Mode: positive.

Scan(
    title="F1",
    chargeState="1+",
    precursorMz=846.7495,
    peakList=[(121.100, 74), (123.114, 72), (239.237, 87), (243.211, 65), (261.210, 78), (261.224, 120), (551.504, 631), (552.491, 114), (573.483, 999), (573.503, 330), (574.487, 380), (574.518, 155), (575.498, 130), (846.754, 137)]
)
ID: Ion formula C53H100NO6+; adduct and structure open. Estimated probability 1.00. Retention 8.2 min. Collision energy 20.
Peaks: 846.754 C53H100NO6+ precursor | 575.498 C37H67O4+ | 574.518 C37H68NO3+ | 573.503 C34H69O6+ | 573.483 C37H65O4+ | 551.504 C35H67O4+ | 261.224 C18H29O+ | 243.211 C18H27+ | 239.237 C16H31O+ | 121.100 C9H13+

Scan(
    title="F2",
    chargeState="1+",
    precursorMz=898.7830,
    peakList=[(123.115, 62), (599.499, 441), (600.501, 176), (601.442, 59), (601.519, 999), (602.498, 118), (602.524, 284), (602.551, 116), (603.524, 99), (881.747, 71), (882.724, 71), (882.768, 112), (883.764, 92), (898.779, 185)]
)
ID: triacylglycerol; TG 54:5; C57H100O6; [M+NH4]+. Retention 8.2 min. Collision energy 20.
Peaks: 898.779 C57H104NO6+ precursor | 602.551 C39H72NO3+ | 601.519 C39H69O4+ | 601.442 C37H61O6+ | 599.499 C39H67O4+

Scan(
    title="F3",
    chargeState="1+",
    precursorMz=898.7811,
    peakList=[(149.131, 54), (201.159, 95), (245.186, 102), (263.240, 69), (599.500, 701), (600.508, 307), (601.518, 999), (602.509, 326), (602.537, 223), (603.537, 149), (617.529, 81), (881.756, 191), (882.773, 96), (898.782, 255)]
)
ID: Ion formula C57H104NO6+; adduct and structure open. Likely class: Glycerolipids. Estimated probability 0.99. Retention 8.3 min. Collision energy 20.
Peaks: 898.782 C57H104NO6+ precursor | 881.756 C57H101O6+ (NH3 lost) | 603.537 C39H71O4+ | 602.537 C35H72NO6+ | 602.509 C38H68NO4+ | 601.518 C39H69O4+ | 599.500 C39H67O4+ | 263.240 C18H31O+ | 149.131 C11H17+

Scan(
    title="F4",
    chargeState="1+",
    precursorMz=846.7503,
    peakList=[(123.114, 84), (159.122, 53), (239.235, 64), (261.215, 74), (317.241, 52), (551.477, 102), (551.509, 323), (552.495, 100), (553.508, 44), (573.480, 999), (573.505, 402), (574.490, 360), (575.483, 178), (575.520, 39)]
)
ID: Ion formula C53H100NO6+; adduct and structure open. Likely class: Glycerolipids. Estimated probability 1.00. Retention 8.2 min. Collision energy 20.
Peaks: 573.505 C34H69O6+ | 552.495 C34H66NO4+ | 551.509 C35H67O4+ | 239.235 C16H31O+

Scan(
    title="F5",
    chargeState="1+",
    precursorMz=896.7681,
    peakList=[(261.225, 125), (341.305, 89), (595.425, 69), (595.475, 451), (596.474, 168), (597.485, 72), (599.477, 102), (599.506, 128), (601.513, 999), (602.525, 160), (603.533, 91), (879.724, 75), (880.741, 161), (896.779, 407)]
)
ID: Level 3: TG 54:6 | C57H98O6 | [M+NH4]+. Retention 8.1 min. Collision energy 20.
Peaks: 896.779 C57H102NO6+ precursor | 880.741 C56H98NO6+ (CH4 lost) | 603.533 C39H71O4+ | 601.513 C39H69O4+ | 599.506 C39H67O4+ | 597.485 C39H65O4+ | 596.474 C38H62NO4+ | 595.475 C39H63O4+ | 341.305 C21H41O3+

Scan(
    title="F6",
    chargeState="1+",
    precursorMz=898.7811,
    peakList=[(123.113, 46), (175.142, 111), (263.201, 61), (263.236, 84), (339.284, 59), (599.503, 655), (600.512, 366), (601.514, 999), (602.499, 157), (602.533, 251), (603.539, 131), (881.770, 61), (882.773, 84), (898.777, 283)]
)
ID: Ion formula C57H104NO6+; adduct and structure open. Estimated probability 0.99. Retention 8.3 min. Collision energy 20.
Peaks: 898.777 C57H104NO6+ precursor | 881.770 C57H101O6+ (NH3 lost) | 603.539 C39H71O4+ | 602.533 C35H72NO6+ | 601.514 C39H69O4+ | 599.503 C39H67O4+ | 263.236 C18H31O+ | 263.201 C17H27O2+

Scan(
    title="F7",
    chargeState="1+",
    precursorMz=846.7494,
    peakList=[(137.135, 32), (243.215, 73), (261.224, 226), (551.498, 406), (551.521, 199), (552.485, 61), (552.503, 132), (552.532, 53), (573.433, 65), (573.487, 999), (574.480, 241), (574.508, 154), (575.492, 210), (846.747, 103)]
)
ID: Ion formula C53H100NO6+; adduct and structure open. Estimated probability 1.00. Retention 8.2 min. Collision energy 20.
Peaks: 846.747 C53H100NO6+ precursor | 574.508 C33H68NO6+ | 574.480 C36H64NO4+ | 573.487 C37H65O4+ | 552.532 C35H70NO3+ | 551.498 C35H67O4+ | 261.224 C18H29O+

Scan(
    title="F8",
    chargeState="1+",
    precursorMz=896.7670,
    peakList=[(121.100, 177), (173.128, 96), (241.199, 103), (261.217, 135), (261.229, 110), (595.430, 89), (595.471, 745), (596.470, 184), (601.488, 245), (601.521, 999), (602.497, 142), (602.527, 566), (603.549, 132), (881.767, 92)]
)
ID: triacylglycerol; TG 54:6; C57H98O6; [M+NH4]+. Retention 8.1 min. Collision energy 20.
Peaks: 601.521 C39H69O4+ | 601.488 C38H65O5+ | 596.470 C38H62NO4+ | 595.471 C39H63O4+ | 121.100 C9H13+

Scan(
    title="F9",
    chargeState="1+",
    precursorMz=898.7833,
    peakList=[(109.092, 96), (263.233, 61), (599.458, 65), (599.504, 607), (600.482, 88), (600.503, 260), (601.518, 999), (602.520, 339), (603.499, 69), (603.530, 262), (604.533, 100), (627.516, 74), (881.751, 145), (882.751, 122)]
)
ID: Ion formula C57H104NO6+; adduct and structure open. Estimated probability 1.00. Retention 8.3 min. Collision energy 20.
Peaks: 882.751 C56H100NO6+ (CH4 lost) | 881.751 C57H101O6+ (NH3 lost) | 603.530 C39H71O4+ | 603.499 C38H67O5+ | 601.518 C39H69O4+ | 600.503 C38H66NO4+ | 599.504 C39H67O4+

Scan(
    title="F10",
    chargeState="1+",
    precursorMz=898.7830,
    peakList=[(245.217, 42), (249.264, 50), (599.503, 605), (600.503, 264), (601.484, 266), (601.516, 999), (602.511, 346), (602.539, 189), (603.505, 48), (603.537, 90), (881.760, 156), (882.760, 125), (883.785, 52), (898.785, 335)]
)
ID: Ion formula C57H104NO6+; adduct and structure open. Estimated probability 0.95. Retention 8.2 min. Collision energy 20.
Peaks: 898.785 C57H104NO6+ precursor | 882.760 C56H100NO6+ (CH4 lost) | 881.760 C57H101O6+ (NH3 lost) | 603.537 C39H71O4+ | 603.505 C38H67O5+ | 602.539 C35H72NO6+ | 602.511 C38H68NO4+ | 601.516 C39H69O4+ | 601.484 C38H65O5+ | 600.503 C38H66NO4+ | 599.503 C39H67O4+

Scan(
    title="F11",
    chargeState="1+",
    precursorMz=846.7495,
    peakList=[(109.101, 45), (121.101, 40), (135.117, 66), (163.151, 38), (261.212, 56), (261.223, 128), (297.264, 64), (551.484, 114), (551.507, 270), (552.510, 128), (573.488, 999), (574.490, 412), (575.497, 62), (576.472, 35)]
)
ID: Ion formula C53H100NO6+; adduct and structure open. Estimated probability 1.00. Retention 8.2 min. Collision energy 20.
Peaks: 575.497 C37H67O4+ | 573.488 C37H65O4+ | 551.507 C35H67O4+ | 261.223 C18H29O+ | 135.117 C10H15+ | 121.101 C9H13+ | 109.101 C8H13+

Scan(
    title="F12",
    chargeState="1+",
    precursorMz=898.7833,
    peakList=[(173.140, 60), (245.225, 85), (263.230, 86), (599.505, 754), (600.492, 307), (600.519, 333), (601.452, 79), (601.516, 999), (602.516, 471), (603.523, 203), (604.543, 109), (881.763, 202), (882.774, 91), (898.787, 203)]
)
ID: Ion formula C57H104NO6+; adduct and structure open. Estimated probability 0.97. Retention 8.3 min. Collision energy 20.
Peaks: 898.787 C57H104NO6+ precursor | 881.763 C57H101O6+ (NH3 lost) | 601.516 C39H69O4+ | 601.452 C37H61O6+ | 600.519 C35H70NO6+ | 600.492 C38H66NO4+ | 599.505 C39H67O4+ | 245.225 C18H29+

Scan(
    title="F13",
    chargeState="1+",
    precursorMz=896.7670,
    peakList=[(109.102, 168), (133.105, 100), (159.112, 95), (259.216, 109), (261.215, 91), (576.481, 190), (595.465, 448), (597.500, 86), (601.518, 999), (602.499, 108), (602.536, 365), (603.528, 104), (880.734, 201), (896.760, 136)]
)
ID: Ion formula C57H102NO6+; adduct and structure open. Estimated probability 0.93. Retention 8.1 min. Collision energy 20.
Peaks: 896.760 C57H102NO6+ precursor | 880.734 C56H98NO6+ (CH4 lost) | 603.528 C39H71O4+ | 602.536 C35H72NO6+ | 601.518 C39H69O4+ | 595.465 C39H63O4+ | 109.102 C8H13+

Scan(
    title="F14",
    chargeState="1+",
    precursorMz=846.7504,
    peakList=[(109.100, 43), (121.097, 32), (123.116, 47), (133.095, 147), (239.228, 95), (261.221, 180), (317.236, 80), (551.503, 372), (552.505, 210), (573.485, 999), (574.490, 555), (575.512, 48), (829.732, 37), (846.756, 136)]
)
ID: Ion formula C53H100NO6+; adduct and structure open. Likely class: Glycerolipids. Estimated probability 1.00. Retention 8.2 min. Collision energy 20.
Peaks: 846.756 C53H100NO6+ precursor | 574.490 C36H64NO4+ | 573.485 C37H65O4+ | 551.503 C35H67O4+ | 261.221 C18H29O+ | 123.116 C9H15+ | 109.100 C8H13+

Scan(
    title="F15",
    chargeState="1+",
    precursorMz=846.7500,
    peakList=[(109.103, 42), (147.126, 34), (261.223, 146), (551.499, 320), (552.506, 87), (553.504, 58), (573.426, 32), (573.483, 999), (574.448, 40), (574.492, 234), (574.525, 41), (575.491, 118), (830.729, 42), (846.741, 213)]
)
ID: Level 3: TG 50:3 | C53H96O6 | [M+NH4]+. Sum composition; the individual chains are not resolved. Retention 8.2 min. Collision energy 20.
Peaks: 830.729 C52H96NO6+ (CH4 lost) | 574.525 C37H68NO3+ | 573.483 C37H65O4+ | 551.499 C35H67O4+ | 261.223 C18H29O+

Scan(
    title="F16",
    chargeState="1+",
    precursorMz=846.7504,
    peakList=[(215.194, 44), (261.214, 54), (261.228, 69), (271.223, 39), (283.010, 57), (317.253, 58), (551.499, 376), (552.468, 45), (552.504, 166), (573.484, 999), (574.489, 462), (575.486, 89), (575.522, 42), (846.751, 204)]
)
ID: Ion formula C53H100NO6+; adduct and structure open. Estimated probability 1.00. Retention 8.2 min. Collision energy 20.
Peaks: 846.751 C53H100NO6+ precursor | 575.522 C34H71O6+ | 573.484 C37H65O4+ | 552.468 C33H62NO5+ | 551.499 C35H67O4+

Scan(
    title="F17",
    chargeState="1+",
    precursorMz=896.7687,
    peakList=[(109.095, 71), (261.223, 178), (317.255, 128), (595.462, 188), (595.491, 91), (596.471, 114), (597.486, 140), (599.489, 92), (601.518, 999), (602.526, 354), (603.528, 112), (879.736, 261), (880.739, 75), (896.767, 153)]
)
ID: Likely formula C57H98O6 ([M+NH4]+, ion C57H102NO6+). Estimated probability 0.94. Retention 8.1 min. Collision energy 20.
Peaks: 896.767 C57H102NO6+ precursor | 879.736 C57H99O6+ (NH3 lost) | 601.518 C39H69O4+ | 597.486 C39H65O4+ | 596.471 C38H62NO4+ | 595.491 C36H67O6+ | 261.223 C18H29O+

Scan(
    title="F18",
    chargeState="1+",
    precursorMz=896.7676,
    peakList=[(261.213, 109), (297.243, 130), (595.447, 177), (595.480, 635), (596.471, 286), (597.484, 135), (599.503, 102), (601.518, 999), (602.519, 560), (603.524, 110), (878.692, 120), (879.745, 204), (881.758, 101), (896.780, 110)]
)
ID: Ion formula C57H102NO6+; adduct and structure open. Likely class: Glycerolipids. Estimated probability 0.99. Retention 8.1 min. Collision energy 20.
Peaks: 896.780 C57H102NO6+ precursor | 879.745 C57H99O6+ (NH3 lost) | 602.519 C38H68NO4+ | 601.518 C39H69O4+ | 599.503 C39H67O4+ | 596.471 C38H62NO4+ | 297.243 C18H33O3+

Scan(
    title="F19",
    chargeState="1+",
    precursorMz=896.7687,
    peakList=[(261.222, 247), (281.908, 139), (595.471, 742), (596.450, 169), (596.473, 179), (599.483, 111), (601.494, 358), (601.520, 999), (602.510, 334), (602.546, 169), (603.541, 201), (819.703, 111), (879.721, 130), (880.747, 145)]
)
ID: Ion formula C57H102NO6+; adduct and structure open. Estimated probability 0.95. Retention 8.1 min. Collision energy 20.
Peaks: 880.747 C56H98NO6+ (CH4 lost) | 602.546 C39H72NO3+ | 602.510 C38H68NO4+ | 601.520 C39H69O4+ | 595.471 C39H63O4+ | 261.222 C18H29O+

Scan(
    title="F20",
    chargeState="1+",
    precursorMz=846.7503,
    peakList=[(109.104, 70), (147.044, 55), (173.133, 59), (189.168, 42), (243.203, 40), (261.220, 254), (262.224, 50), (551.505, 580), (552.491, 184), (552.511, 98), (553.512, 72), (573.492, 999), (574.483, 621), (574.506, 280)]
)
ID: Ion formula C53H100NO6+; adduct and structure open. Estimated probability 1.00. Retention 8.2 min. Collision energy 20.
Peaks: 574.506 C33H68NO6+ | 574.483 C36H64NO4+ | 573.492 C37H65O4+ | 551.505 C35H67O4+ | 261.220 C18H29O+ | 173.133 C13H17+ | 147.044 C9H7O2+

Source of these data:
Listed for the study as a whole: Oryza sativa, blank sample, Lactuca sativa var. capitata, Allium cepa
Mass spectrometer: Waters Xevo G2 Q-Tof
Run details: growth med: soil (promix and vermiculite); cultivar: Coconut ice; organism: Helianthus annuus; tissue: leaf, stem
Study: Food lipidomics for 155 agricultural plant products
